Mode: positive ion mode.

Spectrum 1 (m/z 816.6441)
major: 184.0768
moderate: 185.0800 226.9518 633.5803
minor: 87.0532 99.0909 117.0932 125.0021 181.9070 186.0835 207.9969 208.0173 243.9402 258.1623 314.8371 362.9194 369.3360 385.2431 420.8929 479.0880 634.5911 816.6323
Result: [M+H]+ of PC 38:1, C46H90NO8P. It comes off at 796 s.
Peaks:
- 184.0768 C12H10NO+
- 369.3360 C23H45O3+
- 633.5803 C41H77O4+

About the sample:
Source: Mus musculus
Mass spectrometer: maXis
This injection: sex: female; method: extraction ethanol-water (9:1); C18 positive ESI; extract: ethanol-water (9:1); genotype: germ free; health: healthy
Data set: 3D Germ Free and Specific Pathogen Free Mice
